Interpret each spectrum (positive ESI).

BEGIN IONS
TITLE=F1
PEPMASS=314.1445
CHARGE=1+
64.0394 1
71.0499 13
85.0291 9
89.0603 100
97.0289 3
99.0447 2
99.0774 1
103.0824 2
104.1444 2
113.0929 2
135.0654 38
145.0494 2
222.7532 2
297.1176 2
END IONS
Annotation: Ion C11H24NO9+, likely [M+NH4]+ of C11H20O9; structure open.
Assigned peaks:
71.0499 = C4H7O+
85.0291 = C4H5O2+
89.0603 = C4H9O2+
135.0654 = C5H11O4+

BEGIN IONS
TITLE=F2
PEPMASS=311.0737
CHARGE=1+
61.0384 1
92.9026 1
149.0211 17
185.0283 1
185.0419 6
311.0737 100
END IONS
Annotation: Ion C12H16NaO8+, likely [M+Na]+ of C12H16O8; structure open.
Assigned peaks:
149.0211 = C6H6NaO3+
185.0419 = C6H10NaO5+
311.0737 = C12H16NaO8+ (precursor)
Ranked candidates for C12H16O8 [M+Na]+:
Cc1occc(=O)c1OC1OC(CO)C(O)C(O)C1O 35%
Glucosylisomaltol, CC(=O)c1occc1OC1OC(CO)C(O)C(O)C1O 14%
4-(beta-d-glucopyranosyloxy)-6-methyl-2h-pyran-2-one, Cc1cc(OC2OC(CO)C(O)C(O)C2O)cc(=O)o1 9%
none of these 42%

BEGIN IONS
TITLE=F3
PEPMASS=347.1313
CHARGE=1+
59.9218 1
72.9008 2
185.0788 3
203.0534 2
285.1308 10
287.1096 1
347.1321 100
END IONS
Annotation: Ion C13H24NaO9+, likely [M+Na]+ of C13H24O9; structure open. Likely class: Fatty Acyls.
Assigned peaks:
185.0788 = C7H14NaO4+
203.0534 = C6H12NaO6+
285.1308 = C12H22NaO6+ (loss of CH2O3)
347.1321 = C13H24NaO9+ (precursor)

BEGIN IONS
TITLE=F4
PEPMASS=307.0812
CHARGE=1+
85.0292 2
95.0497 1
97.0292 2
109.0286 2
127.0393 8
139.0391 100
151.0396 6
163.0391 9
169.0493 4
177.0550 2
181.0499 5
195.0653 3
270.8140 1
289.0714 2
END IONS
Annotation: [M+H]+, C15H14O7, Oc1cc(O)c2c(c1)OC(c1cc(O)c(O)c(O)c1)C(O)C2, Epigallocatechin [level 2] Stereochemistry is not determined. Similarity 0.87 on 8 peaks.
Assigned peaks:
95.0497 = C6H7O+
127.0393 = C6H7O3+
139.0391 = C7H7O3+
151.0396 = C8H7O3+
163.0391 = C9H7O3+
169.0493 = C8H9O4+
177.0550 = C10H9O3+
181.0499 = C9H9O4+
195.0653 = C10H11O4+

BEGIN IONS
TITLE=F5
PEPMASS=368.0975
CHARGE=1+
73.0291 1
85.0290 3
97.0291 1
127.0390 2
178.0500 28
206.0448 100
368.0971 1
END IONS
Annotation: The ion is C16H18NO9+.
Assigned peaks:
178.0500 = C9H8NO3+
206.0448 = C10H8NO4+
368.0971 = C16H18NO9+ (precursor)

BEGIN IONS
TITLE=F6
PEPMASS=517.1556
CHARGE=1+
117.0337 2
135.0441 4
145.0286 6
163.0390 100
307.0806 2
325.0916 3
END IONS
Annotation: The ion is C22H29O14+.
Assigned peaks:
135.0441 = C8H7O2+
145.0286 = C9H5O2+
163.0390 = C9H7O3+

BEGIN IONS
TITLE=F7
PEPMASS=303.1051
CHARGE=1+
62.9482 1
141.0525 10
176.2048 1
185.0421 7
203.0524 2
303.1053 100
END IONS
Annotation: Ion C11H20NaO8+, likely [M+Na]+ of C11H20O8; structure open.
Assigned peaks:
141.0525 = C5H10NaO3+
185.0421 = C6H10NaO5+
203.0524 = C6H12NaO6+
303.1053 = C11H20NaO8+ (precursor)

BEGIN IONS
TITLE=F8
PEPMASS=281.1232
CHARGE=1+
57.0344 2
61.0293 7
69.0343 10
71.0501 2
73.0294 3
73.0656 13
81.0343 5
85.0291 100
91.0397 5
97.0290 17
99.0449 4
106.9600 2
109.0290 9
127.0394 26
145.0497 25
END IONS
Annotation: Ion C11H21O8+, likely [M+H]+ of C11H20O8; structure open.
Assigned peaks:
61.0293 = C2H5O2+
69.0343 = C4H5O+
73.0656 = C4H9O+
81.0343 = C5H5O+
85.0291 = C4H5O2+
91.0397 = C3H7O3+
97.0290 = C5H5O2+
99.0449 = C5H7O2+
109.0290 = C6H5O2+
127.0394 = C6H7O3+
145.0497 = C6H9O4+

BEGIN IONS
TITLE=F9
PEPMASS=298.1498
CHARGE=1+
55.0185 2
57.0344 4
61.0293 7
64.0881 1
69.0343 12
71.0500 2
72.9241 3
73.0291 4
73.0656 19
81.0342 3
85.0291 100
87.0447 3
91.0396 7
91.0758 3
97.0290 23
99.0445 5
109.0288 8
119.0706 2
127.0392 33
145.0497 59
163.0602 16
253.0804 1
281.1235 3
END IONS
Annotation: Ion C11H24NO8+, likely [M+NH4]+ of C11H20O8; structure open.
Assigned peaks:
61.0293 = C2H5O2+
69.0343 = C4H5O+
73.0291 = C3H5O2+
73.0656 = C4H9O+
85.0291 = C4H5O2+
91.0396 = C3H7O3+
97.0290 = C5H5O2+
99.0445 = C5H7O2+
109.0288 = C6H5O2+
127.0392 = C6H7O3+
145.0497 = C6H9O4+
163.0602 = C6H11O5+

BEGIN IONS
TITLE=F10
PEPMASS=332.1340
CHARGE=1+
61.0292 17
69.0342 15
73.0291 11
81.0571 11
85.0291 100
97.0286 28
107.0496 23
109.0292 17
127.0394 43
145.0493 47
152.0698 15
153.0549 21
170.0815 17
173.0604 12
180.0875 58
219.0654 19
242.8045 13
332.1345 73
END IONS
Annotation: The ion is C14H22NO8+.
Assigned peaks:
61.0292 = C2H5O2+
69.0342 = C4H5O+
73.0291 = C3H5O2+
85.0291 = C4H5O2+
97.0286 = C5H5O2+
107.0496 = C7H7O+
109.0292 = C6H5O2+
127.0394 = C6H7O3+
145.0493 = C6H9O4+
153.0549 = C8H9O3+
170.0815 = C8H12NO3+
173.0604 = C11H9O2+
180.0875 = C6H14NO5+
219.0654 = C12H11O4+
332.1345 = C14H22NO8+ (precursor)

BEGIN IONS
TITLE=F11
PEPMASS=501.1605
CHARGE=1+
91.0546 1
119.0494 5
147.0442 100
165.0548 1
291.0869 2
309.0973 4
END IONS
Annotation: The ion is C22H29O13+.
Assigned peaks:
119.0494 = C8H7O+
147.0442 = C9H7O2+
309.0973 = C15H17O7+

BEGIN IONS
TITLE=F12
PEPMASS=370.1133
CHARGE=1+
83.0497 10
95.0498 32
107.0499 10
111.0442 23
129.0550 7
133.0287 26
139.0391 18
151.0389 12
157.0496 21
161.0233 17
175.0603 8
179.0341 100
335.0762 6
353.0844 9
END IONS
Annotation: The ion is C16H20NO9+.
Assigned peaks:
83.0497 = C5H7O+
95.0498 = C6H7O+
107.0499 = C7H7O+
111.0442 = C6H7O2+
129.0550 = C6H9O3+
133.0287 = C8H5O2+
139.0391 = C7H7O3+
151.0389 = C8H7O3+
157.0496 = C7H9O4+
161.0233 = C9H5O3+
175.0603 = C7H11O5+
179.0341 = C9H7O4+
335.0762 = C16H15O8+ (loss of H2O + NH3)
